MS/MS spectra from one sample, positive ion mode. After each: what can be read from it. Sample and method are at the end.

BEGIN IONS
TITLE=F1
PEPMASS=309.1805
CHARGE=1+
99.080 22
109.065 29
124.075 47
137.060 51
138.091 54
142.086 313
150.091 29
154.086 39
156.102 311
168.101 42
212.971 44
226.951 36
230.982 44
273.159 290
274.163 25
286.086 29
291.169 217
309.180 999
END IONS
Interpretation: Tentative composition C16H25N2O4+. Estimated probability 0.59. tR 4.6 min.
Annotated peaks: 309.180 C16H25N2O4+ (precursor); 291.169 C16H23N2O3+ (H2O lost); 273.159 C16H21N2O2+ (2 H2O lost); 168.101 C9H14NO2+ (C7H11NO2 lost); 156.102 C8H14NO2+ (C8H11NO2 lost); 154.086 C8H12NO2+ (C8H13NO2 lost); 150.091 C9H12NO+ (C7H13NO3 lost); 142.086 C7H12NO2+ (C9H13NO2 lost); 138.091 C8H12NO+ (C8H13NO3 lost); 137.060 C8H9O2+ (C8H16N2O2 lost); 124.075 C7H10NO+ (C9H15NO3 lost); 109.065 C7H9O+; 99.080 C6H11O+

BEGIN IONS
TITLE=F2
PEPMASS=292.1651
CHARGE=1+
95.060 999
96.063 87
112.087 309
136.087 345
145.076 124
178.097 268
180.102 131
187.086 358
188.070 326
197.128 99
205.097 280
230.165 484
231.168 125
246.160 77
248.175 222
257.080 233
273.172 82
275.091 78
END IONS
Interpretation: C15H22N3O3+; most likely C15H21N3O3 as [M+H]+. No structure assigned. Estimated probability 0.76. tR 1.5 min.
Annotated peaks: 248.175 C14H22N3O+ (CO2 lost); 246.160 C14H20N3O+ (CH2O2 lost); 230.165 C14H20N3+ (CH2O3 lost); 205.097 C11H13N2O2+ (C4H9NO lost); 197.128 C10H17N2O2+ (C5H5NO lost); 188.070 C11H10NO2+ (C4H12N2O lost); 187.086 C11H11N2O+ (C4H11NO2 lost); 180.102 C10H14NO2+ (C5H8N2O lost); 178.097 C9H12N3O+ (C6H10O2 lost); 145.076 C9H9N2+ (C6H13NO3 lost); 136.087 C7H10N3+ (C8H12O3 lost); 112.087 C5H10N3+ (C10H12O3 lost); 95.060 C5H7N2+ (C10H15NO3 lost)

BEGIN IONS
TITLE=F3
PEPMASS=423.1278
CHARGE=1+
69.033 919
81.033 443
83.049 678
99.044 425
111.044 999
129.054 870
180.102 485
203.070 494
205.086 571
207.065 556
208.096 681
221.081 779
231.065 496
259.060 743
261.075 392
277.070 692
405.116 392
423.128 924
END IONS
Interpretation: Precursor ion composition C20H23O10+; no structure assigned. tR 2.7 min.
Annotated peaks: 423.128 C20H23O10+ (precursor); 405.116 C20H21O9+ (H2O lost); 277.070 C14H13O6+ (C6H10O4 lost); 261.075 C14H13O5+ (C6H10O5 lost); 259.060 C14H11O5+ (C6H12O5 lost); 231.065 C13H11O4+ (C7H12O6 lost); 221.081 C12H13O4+; 207.065 C11H11O4+; 205.086 C12H13O3+; 203.070 C12H11O3+; 129.054 C6H9O3+; 111.044 C6H7O2+; 99.044 C5H7O2+; 83.049 C5H7O+; 81.033 C5H5O+; 69.033 C4H5O+

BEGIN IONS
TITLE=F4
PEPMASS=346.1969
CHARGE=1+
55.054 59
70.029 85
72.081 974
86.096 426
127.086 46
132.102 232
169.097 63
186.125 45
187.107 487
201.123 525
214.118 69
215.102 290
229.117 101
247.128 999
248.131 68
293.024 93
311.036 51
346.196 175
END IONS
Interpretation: C15H28N3O6+; most likely C15H27N3O6 as [M+H]+. No structure assigned. Class: Polypeptides. Estimated probability 0.96. tR 2.4 min.
Annotated peaks: 346.196 C15H28N3O6+ (precursor); 247.128 C10H19N2O5+ (C5H9NO lost); 229.117 C10H17N2O4+ (C5H11NO2 lost); 215.102 C9H15N2O4+ (C6H13NO2 lost); 214.118 C9H16N3O3+ (C6H12O3 lost); 201.123 C9H17N2O3+ (C6H11NO3 lost); 187.107 C8H15N2O3+ (C7H13NO3 lost); 169.097 C8H13N2O2+ (C7H15NO4 lost); 132.102 C6H14NO2+; 127.086 C6H11N2O+; 86.096 C5H12N+; 72.081 C4H10N+; 70.029 C3H4NO+; 55.054 C4H7+
Chance of each structure for C15H27N3O6 [M+H]+: Val-Asp-Ile, CCC(C)C(NC(=O)C(CC(=O)O)NC(=O)C(N)C(C)C)C(=O)O 0.09; Val-Asp-Leu, CC(C)CC(NC(=O)C(CC(=O)O)NC(=O)C(N)C(C)C)C(=O)O 0.07; other 0.84

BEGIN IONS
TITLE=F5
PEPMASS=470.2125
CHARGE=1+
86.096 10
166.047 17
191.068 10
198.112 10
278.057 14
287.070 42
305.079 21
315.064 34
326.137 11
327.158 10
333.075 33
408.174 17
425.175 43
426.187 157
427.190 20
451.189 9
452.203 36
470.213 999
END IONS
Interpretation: Not annotated. tR 3.9 min.

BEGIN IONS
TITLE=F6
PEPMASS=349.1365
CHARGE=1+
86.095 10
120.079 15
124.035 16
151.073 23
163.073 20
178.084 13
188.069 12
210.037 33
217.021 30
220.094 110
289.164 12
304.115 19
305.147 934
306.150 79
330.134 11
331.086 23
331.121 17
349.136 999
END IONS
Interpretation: Ion formula C15H22N2NaO6+; adduct and structure open. Another ion of the same compound would help confirm this. Estimated probability 0.97. tR 3.0 min.
Annotated peaks: 349.136 C15H22N2NaO6+ (precursor); 305.147 C14H22N2NaO4+ (CO2 lost); 220.094 C10H15NNaO3+ (C5H7NO3 lost)

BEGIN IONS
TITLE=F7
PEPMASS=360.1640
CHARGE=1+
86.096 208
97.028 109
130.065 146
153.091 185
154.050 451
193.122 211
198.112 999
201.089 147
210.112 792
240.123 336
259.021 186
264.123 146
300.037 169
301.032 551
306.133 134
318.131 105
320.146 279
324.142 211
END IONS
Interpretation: C16H26NO8+; most likely C16H25NO8 as [M+H]+. No structure assigned. Estimated probability 0.94. tR 3.3 min.
Annotated peaks: 324.142 C16H22NO6+ (2 H2O lost); 318.131 C14H22O8+•; 306.133 C16H20NO5+ (3 H2O lost); 264.123 C14H18NO4+ (C2H8O4 lost); 240.123 C12H18NO4+ (C4H8O4 lost); 210.112 C11H16NO3+ (C5H10O5 lost); 198.112 C10H16NO3+ (C6H10O5 lost); 193.122 C12H17O2+ (C4H9NO6 lost); 154.050 C7H8NO3+; 153.091 C9H13O2+; 130.065 C9H8N+; 97.028 C5H5O2+; 86.096 C5H12N+

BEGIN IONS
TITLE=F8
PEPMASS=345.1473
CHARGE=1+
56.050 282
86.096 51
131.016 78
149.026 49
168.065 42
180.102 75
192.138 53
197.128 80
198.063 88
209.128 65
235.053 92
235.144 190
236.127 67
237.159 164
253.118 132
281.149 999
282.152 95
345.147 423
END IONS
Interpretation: Tentative composition C15H25N2O5S+. Estimated probability 0.56. tR 2.6 min.
Annotated peaks: 345.147 C15H25N2O5S+ (precursor); 281.149 C14H21N2O4+ (CH4OS lost); 253.118 C12H17N2O4+ (C3H8OS lost); 237.159 C13H21N2O2+ (C2H4O3S lost); 236.127 C13H18NO3+ (C2H7NO2S lost); 235.144 C13H19N2O2+ (C2H6O3S lost); 209.128 C11H17N2O2+ (C4H8O3S lost); 197.128 C10H17N2O2+ (C5H8O3S lost); 192.138 C12H18NO+ (C3H7NO4S lost); 180.102 C10H14NO2+ (C5H11NO3S lost); 168.065 C8H10NO3+ (C7H15NO2S lost); 149.026 C5H9O3S+ (C10H16N2O2 lost); 131.016 C5H7O2S+; 86.096 C5H12N+; 56.050 C3H6N+

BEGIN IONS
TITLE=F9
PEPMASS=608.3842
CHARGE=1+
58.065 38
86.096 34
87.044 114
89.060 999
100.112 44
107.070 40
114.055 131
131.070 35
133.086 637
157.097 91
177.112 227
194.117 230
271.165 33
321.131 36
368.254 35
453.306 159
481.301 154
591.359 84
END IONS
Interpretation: Ion formula C26H58NO14+; adduct and structure open. Class: Organooxygen compounds. Estimated probability 0.99. tR 3.3 min.
Annotated peaks: 591.359 C26H55O14+ (NH3 lost); 481.301 C23H45O10+ (C3H13NO4 lost); 194.117 C11H16NO2+; 177.112 C8H17O4+; 133.086 C6H13O3+; 89.060 C4H9O2+; 87.044 C4H7O2+

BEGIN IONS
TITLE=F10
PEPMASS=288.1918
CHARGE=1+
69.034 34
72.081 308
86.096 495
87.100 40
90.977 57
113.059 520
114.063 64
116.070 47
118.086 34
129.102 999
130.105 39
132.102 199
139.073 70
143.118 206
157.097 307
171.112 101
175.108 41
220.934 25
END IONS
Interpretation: C13H26N3O4+; most likely C13H25N3O4 as [M+H]+. No structure assigned. Class: Carboxylic acids and derivatives. Estimated probability 0.95. tR 2.2 min.
Annotated peaks: 175.108 C7H15N2O3+ (C6H11NO lost); 171.112 C8H15N2O2+ (C5H11NO2 lost); 157.097 C7H13N2O2+ (C6H13NO2 lost); 143.118 C7H15N2O+ (C6H11NO3 lost); 132.102 C6H14NO2+ (C7H12N2O2 lost); 129.102 C6H13N2O+ (C7H13NO3 lost); 116.070 C5H10NO2+ (C8H16N2O2 lost); 113.059 C6H9O2+ (C7H17N3O2 lost); 86.096 C5H12N+; 72.081 C4H10N+
Chance of each structure for C13H25N3O4 [M+H]+: Gly-Val-Leu, CC(C)CC(NC(=O)C(NC(=O)CN)C(C)C)C(=O)O 0.32; Gly-Val-Ile, CCC(C)C(NC(=O)C(NC(=O)CN)C(C)C)C(=O)O 0.07; other 0.61

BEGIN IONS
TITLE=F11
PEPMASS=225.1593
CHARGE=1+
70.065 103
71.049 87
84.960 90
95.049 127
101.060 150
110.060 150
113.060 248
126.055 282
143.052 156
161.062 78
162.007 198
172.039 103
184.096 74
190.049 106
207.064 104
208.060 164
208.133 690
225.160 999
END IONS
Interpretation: Ion formula C12H21N2O2+; adduct and structure open. Estimated probability 0.98. tR 1.9 min.
Annotated peaks: 225.160 C12H21N2O2+ (precursor); 208.133 C12H18NO2+ (NH3 lost); 126.055 C6H8NO2+ (C6H13N lost); 113.060 C6H9O2+ (C6H12N2 lost); 110.060 C6H8NO+ (C6H13NO lost); 101.060 C5H9O2+ (C7H12N2 lost); 95.049 C6H7O+ (C6H14N2O lost); 71.049 C4H7O+ (C8H14N2O lost); 70.065 C4H8N+ (C8H13NO2 lost)

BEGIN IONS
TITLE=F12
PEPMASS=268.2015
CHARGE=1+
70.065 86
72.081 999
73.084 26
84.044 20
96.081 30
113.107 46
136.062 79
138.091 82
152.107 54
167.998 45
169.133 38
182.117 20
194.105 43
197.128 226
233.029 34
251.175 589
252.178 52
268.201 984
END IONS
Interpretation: C14H26N3O2+; most likely C14H25N3O2 as [M+H]+. No structure assigned. Estimated probability 0.74. tR 2.4 min.
Annotated peaks: 268.201 C14H26N3O2+ (precursor); 251.175 C14H23N2O2+ (NH3 lost); 197.128 C10H17N2O2+ (C4H9N lost); 152.107 C9H14NO+ (C5H12N2O lost); 138.091 C8H12NO+ (C6H14N2O lost); 113.107 C6H13N2+ (C8H13NO2 lost); 72.081 C4H10N+ (C10H16N2O2 lost); 70.065 C4H8N+ (C10H18N2O2 lost)

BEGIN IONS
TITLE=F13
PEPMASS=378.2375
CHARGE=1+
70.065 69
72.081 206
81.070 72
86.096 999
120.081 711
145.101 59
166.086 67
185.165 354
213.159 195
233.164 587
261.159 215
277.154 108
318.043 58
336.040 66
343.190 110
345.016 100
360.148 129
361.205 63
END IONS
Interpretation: C20H32N3O4+; most likely C20H31N3O4 as [M+H]+. No structure assigned. Estimated probability 0.95. tR 3.4 min.
Annotated peaks: 277.154 C15H21N2O3+ (C5H11NO lost); 261.159 C15H21N2O2+ (C5H11NO2 lost); 233.164 C14H21N2O+ (C6H11NO3 lost); 213.159 C11H21N2O2+ (C9H11NO2 lost); 185.165 C10H21N2O+ (C10H11NO3 lost); 166.086 C9H12NO2+; 145.101 C11H13+; 120.081 C8H10N+; 86.096 C5H12N+; 81.070 C6H9+; 72.081 C4H10N+; 70.065 C4H8N+
Chance of each structure for C20H31N3O4 [M+H]+: Ile-Phe-Val, CCC(C)C(N)C(=O)NC(Cc1ccccc1)C(=O)NC(C(=O)O)C(C)C 0.23; Leu-Phe-Val, CC(C)CC(N)C(=O)NC(Cc1ccccc1)C(=O)NC(C(=O)O)C(C)C 0.05; Leu-Val-Phe, CC(C)CC(N)C(=O)NC(C(=O)NC(Cc1ccccc1)C(=O)O)C(C)C 0.04; other 0.68

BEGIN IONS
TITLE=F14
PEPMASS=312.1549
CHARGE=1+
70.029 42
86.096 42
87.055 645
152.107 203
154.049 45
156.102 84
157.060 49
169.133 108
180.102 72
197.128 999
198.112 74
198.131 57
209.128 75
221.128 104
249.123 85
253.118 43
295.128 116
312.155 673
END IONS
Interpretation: Ion formula C14H22N3O5+; adduct and structure open. Estimated probability 0.98. tR 2.3 min.
Annotated peaks: 312.155 C14H22N3O5+ (precursor); 295.128 C14H19N2O5+ (NH3 lost); 253.118 C12H17N2O4+ (C2H5NO lost); 249.123 C13H17N2O3+ (CH5NO2 lost); 221.128 C12H17N2O2+ (C2H5NO3 lost); 209.128 C11H17N2O2+ (C3H5NO3 lost); 198.112 C10H16NO3+ (C4H6N2O2 lost); 197.128 C10H17N2O2+ (C4H5NO3 lost); 180.102 C10H14NO2+ (C4H8N2O3 lost); 169.133 C9H17N2O+ (C5H5NO4 lost); 157.060 C6H9N2O3+ (C8H13NO2 lost); 156.102 C8H14NO2+ (C6H8N2O3 lost); 154.049 C7H8NO3+ (C7H14N2O2 lost); 152.107 C9H14NO+ (C5H8N2O4 lost); 87.055 C3H7N2O+; 86.096 C5H12N+; 70.029 C3H4NO+

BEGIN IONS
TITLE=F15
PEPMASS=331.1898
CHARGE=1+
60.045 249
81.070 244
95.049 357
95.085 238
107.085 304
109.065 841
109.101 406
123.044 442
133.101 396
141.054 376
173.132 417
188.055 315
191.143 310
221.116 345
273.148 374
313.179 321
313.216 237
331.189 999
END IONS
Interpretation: Ion formula C20H27O4+; adduct and structure open. Estimated probability 1.00. tR 5.0 min.
Annotated peaks: 331.189 C20H27O4+ (precursor); 313.179 C20H25O3+ (H2O lost); 273.148 C17H21O3+ (C3H6O lost); 221.116 C13H17O3+ (C7H10O lost); 191.143 C13H19O+ (C7H8O3 lost); 173.132 C13H17+ (C7H10O4 lost); 141.054 C7H9O3+ (C13H18O lost); 133.101 C10H13+ (C10H14O4 lost); 123.044 C7H7O2+; 109.101 C8H13+; 109.065 C7H9O+; 107.085 C8H11+; 95.085 C7H11+; 95.049 C6H7O+; 81.070 C6H9+

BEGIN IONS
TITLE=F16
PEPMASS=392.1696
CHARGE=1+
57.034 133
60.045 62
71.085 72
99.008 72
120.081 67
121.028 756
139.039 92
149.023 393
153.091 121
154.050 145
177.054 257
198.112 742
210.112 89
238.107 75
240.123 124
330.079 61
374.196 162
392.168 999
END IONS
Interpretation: C20H26NO7+; most likely C20H25NO7 as [M+H]+. No structure assigned. Estimated probability 0.92. tR 4.2 min.
Annotated peaks: 392.168 C20H26NO7+ (precursor); 240.123 C12H18NO4+ (C8H8O3 lost); 238.107 C12H16NO4+ (C8H10O3 lost); 210.112 C11H16NO3+ (C9H10O4 lost); 198.112 C10H16NO3+ (C10H10O4 lost); 177.054 C10H9O3+; 154.050 C7H8NO3+; 153.091 C9H13O2+; 149.023 C8H5O3+; 139.039 C7H7O3+; 121.028 C7H5O2+; 120.081 C8H10N+; 99.008 C4H3O3+; 71.085 C5H11+; 60.045 C2H6NO+; 57.034 C3H5O+

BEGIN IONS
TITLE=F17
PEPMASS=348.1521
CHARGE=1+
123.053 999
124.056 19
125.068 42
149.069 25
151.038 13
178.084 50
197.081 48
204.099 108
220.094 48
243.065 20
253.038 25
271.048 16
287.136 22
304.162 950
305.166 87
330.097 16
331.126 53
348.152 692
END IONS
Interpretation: C15H23N3NaO5+; most likely C15H23N3O5 as [M+Na]+. No structure assigned. Estimated probability 0.94. tR 2.6 min.
Annotated peaks: 348.152 C15H23N3NaO5+ (precursor); 331.126 C15H20N2NaO5+ (NH3 lost); 304.162 C14H23N3NaO3+ (CO2 lost); 220.094 C10H15NNaO3+ (C5H8N2O2 lost); 204.099 C10H15NNaO2+ (C5H8N2O3 lost); 197.081 C10H13O4+ (C5H10N3NaO lost); 178.084 C8H13NNaO2+ (C7H10N2O3 lost); 125.068 C4H10N2NaO+; 123.053 C4H8N2NaO+

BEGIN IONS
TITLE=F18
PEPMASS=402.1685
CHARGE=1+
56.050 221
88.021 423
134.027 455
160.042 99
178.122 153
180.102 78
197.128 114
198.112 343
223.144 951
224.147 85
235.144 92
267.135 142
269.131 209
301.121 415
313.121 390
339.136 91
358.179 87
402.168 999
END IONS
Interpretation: C17H28N3O6S+; most likely C17H27N3O6S as [M+H]+. No structure assigned. Class: Carboxylic acids and derivatives. Estimated probability 0.93. tR 2.4 min.
Annotated peaks: 402.168 C17H28N3O6S+ (precursor); 358.179 C16H28N3O4S+ (CO2 lost); 339.136 C16H23N2O4S+ (CH5NO2 lost); 313.121 C14H21N2O4S+ (C3H7NO2 lost); 301.121 C13H21N2O4S+ (C4H7NO2 lost); 269.131 C13H21N2O2S+ (C4H7NO4 lost); 235.144 C13H19N2O2+ (C4H9NO4S lost); 223.144 C12H19N2O2+ (C5H9NO4S lost); 198.112 C10H16NO3+; 197.128 C10H17N2O2+; 180.102 C10H14NO2+; 178.122 C11H16NO+; 160.042 C6H10NO2S+; 134.027 C4H8NO2S+; 88.021 C3H6NS+; 56.050 C3H6N+

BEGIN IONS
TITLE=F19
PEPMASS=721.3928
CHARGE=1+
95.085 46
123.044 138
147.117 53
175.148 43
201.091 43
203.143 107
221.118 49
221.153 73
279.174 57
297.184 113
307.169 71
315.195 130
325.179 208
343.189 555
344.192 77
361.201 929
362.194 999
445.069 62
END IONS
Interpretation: Ion formula C42H57O10+; adduct and structure open. Class: Prenol lipids. Estimated probability 0.99. tR 4.7 min.
Annotated peaks: 361.201 C21H29O5+; 343.189 C21H27O4+; 325.179 C21H25O3+; 315.195 C20H27O3+; 307.169 C21H23O2+; 297.184 C20H25O2+; 279.174 C20H23O+; 221.153 C14H21O2+; 221.118 C13H17O3+; 203.143 C14H19O+; 201.091 C13H13O2+; 175.148 C13H19+; 147.117 C11H15+; 123.044 C7H7O2+; 95.085 C7H11+

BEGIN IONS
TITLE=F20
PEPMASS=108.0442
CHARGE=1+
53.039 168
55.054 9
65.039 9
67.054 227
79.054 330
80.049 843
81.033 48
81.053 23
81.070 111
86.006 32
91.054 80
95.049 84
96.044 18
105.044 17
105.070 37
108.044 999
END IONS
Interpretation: Ion formula C6H6NO+; adduct and structure open. Estimated probability 0.92. tR 2.7 min.
Annotated peaks: 108.044 C6H6NO+ (precursor); 81.033 C5H5O+ (HCN lost); 80.049 C5H6N+ (CO lost); 53.039 C4H5+ (C2HNO lost)

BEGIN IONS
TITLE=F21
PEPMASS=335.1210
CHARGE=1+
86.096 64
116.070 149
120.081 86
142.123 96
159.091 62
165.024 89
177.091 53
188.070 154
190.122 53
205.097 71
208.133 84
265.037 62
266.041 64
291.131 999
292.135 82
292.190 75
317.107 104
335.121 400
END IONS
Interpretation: Ion formula C14H20N2NaO6+; adduct and structure open. Class: Carboxylic acids and derivatives. Another ion of the same compound would help confirm this. Estimated probability 0.96. tR 2.8 min.
Annotated peaks: 335.121 C14H20N2NaO6+ (precursor); 291.131 C13H20N2NaO4+ (CO2 lost); 208.133 C12H18NO2+ (C2H2NNaO4 lost); 205.097 C11H13N2O2+ (C3H7NaO4 lost); 190.122 C12H16NO+ (C2H4NNaO5 lost); 188.070 C11H10NO2+ (C3H10NNaO4 lost); 177.091 C11H13O2+ (C3H7N2NaO4 lost); 159.091 C10H11N2+ (C4H9NaO6 lost); 142.123 C8H16NO+ (C6H4NNaO5 lost); 120.081 C8H10N+; 116.070 C5H10NO2+; 86.096 C5H12N+

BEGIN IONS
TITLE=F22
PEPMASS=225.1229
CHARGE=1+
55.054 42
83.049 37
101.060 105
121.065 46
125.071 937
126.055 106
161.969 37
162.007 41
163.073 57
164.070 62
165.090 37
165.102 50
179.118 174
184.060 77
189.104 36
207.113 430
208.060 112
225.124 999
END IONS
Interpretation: Tentative composition C11H17N2O3+. Estimated probability 0.81. tR 2.5 min.
Annotated peaks: 225.124 C11H17N2O3+ (precursor); 207.113 C11H15N2O2+ (H2O lost); 179.118 C10H15N2O+ (CH2O2 lost); 165.102 C9H13N2O+ (C2H4O2 lost); 164.070 C9H10NO2+ (C2H7NO lost); 126.055 C6H8NO2+ (C5H9NO lost); 125.071 C6H9N2O+ (C5H8O2 lost); 121.065 C8H9O+ (C3H8N2O2 lost); 101.060 C5H9O2+ (C6H8N2O lost); 55.054 C4H7+ (C7H10N2O3 lost)

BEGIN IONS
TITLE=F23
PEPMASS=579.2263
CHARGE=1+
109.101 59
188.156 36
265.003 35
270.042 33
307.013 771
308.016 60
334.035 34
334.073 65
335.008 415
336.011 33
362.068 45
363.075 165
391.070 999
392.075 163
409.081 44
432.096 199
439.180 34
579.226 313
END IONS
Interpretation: Formula only (level 4): ion C28H29F2N8O4+; adduct uncertain. tR 5.2 min.
Annotated peaks: 579.226 C28H29F2N8O4+ (precursor); 432.096 C21H13FN6O4+•; 409.081 C17H10FN8O4+ (C11H19F lost); 109.101 C8H13+

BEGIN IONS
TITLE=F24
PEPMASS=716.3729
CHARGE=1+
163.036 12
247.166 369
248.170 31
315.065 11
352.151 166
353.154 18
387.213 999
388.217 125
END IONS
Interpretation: Level 4: C39H47F2N7O4 | [M+H]+. tR 4.5 min.

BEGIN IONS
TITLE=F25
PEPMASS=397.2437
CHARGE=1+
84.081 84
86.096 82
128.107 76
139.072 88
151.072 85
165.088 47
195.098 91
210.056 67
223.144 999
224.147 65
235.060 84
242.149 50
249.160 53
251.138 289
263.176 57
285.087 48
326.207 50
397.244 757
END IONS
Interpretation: Ion formula C19H33N4O5+; adduct and structure open. Estimated probability 0.96. tR 2.8 min.
Annotated peaks: 397.244 C19H33N4O5+ (precursor); 326.207 C16H28N3O4+ (C3H5NO lost); 263.176 C15H23N2O2+ (C4H10N2O3 lost); 251.138 C13H19N2O3+ (C6H14N2O2 lost); 242.149 C11H20N3O3+ (C8H13NO2 lost); 223.144 C12H19N2O2+ (C7H14N2O3 lost); 128.107 C7H14NO+; 86.096 C5H12N+; 84.081 C5H10N+

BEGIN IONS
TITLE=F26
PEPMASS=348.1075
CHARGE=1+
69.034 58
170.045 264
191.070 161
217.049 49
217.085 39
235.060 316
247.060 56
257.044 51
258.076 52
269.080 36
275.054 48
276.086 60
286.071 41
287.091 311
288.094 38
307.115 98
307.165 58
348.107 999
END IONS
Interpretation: Tentative composition C17H18NO7+. Estimated probability 0.82. tR 3.1 min.
Annotated peaks: 348.107 C17H18NO7+ (precursor); 287.091 C16H15O5+ (CH3NO2 lost); 286.071 C15H12NO5+ (C2H6O2 lost); 276.086 C14H14NO5+ (C3H4O2 lost); 275.054 C14H11O6+ (C3H7NO lost); 269.080 C16H13O4+ (CH5NO3 lost); 258.076 C14H12NO4+ (C3H6O3 lost); 257.044 C14H9O5+ (C3H9NO2 lost); 247.060 C13H11O5+ (C4H7NO2 lost); 235.060 C12H11O5+ (C5H7NO2 lost); 217.085 C13H13O3+ (C4H5NO4 lost); 217.049 C12H9O4+ (C5H9NO3 lost); 191.070 C11H11O3+ (C6H7NO4 lost); 170.045 C7H8NO4+ (C10H10O3 lost); 69.034 C4H5O+

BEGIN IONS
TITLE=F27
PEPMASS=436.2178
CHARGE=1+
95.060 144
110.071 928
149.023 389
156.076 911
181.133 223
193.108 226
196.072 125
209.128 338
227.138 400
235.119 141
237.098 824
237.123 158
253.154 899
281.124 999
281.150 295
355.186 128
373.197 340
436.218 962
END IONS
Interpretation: Ion formula C20H30N5O6+; adduct and structure open. Estimated probability 0.95. tR 2.5 min.
Annotated peaks: 436.218 C20H30N5O6+ (precursor); 355.186 C17H27N2O6+ (C3H3N3 lost); 281.124 C12H17N4O4+ (C8H13NO2 lost); 253.154 C13H21N2O3+ (C7H9N3O3 lost); 237.123 C12H17N2O3+ (C8H13N3O3 lost); 237.098 C10H13N4O3+ (C10H17NO3 lost); 235.119 C11H15N4O2+; 227.138 C11H19N2O3+; 209.128 C11H17N2O2+; 193.108 C9H13N4O+; 181.133 C10H17N2O+; 156.076 C6H10N3O2+; 149.023 C8H5O3+; 110.071 C5H8N3+; 95.060 C5H7N2+

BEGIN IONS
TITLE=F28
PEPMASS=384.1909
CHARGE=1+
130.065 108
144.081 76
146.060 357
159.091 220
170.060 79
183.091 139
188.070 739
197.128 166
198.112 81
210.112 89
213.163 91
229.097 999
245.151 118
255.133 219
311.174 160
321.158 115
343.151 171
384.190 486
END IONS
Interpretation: C21H26N3O4+; most likely C21H25N3O4 as [M+H]+. No structure assigned. Estimated probability 0.93. tR 4.4 min.
Annotated peaks: 384.190 C21H26N3O4+ (precursor); 321.158 C20H21N2O2+ (CH5NO2 lost); 311.174 C19H23N2O2+ (C2H3NO2 lost); 255.133 C12H19N2O4+ (C9H7N lost); 229.097 C13H13N2O2+ (C8H13NO2 lost); 213.163 C16H21+ (C5H5N3O4 lost); 210.112 C11H16NO3+ (C10H10N2O lost); 198.112 C10H16NO3+ (C11H10N2O lost); 197.128 C10H17N2O2+ (C11H9NO2 lost); 188.070 C11H10NO2+ (C10H16N2O2 lost); 183.091 C12H11N2+; 170.060 C11H8NO+; 159.091 C10H11N2+; 146.060 C9H8NO+; 144.081 C10H10N+; 130.065 C9H8N+

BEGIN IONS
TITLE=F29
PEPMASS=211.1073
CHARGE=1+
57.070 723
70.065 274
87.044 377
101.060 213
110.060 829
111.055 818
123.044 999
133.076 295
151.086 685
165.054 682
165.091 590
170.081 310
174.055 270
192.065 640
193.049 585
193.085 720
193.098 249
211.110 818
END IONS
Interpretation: Not annotated. tR 1.9 min.

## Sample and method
Sample origin: Alternaria
MS platform: Q Exactive
This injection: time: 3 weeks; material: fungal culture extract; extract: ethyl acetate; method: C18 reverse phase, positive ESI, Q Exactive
Project: Chemical and Genetic Fungal Diversity
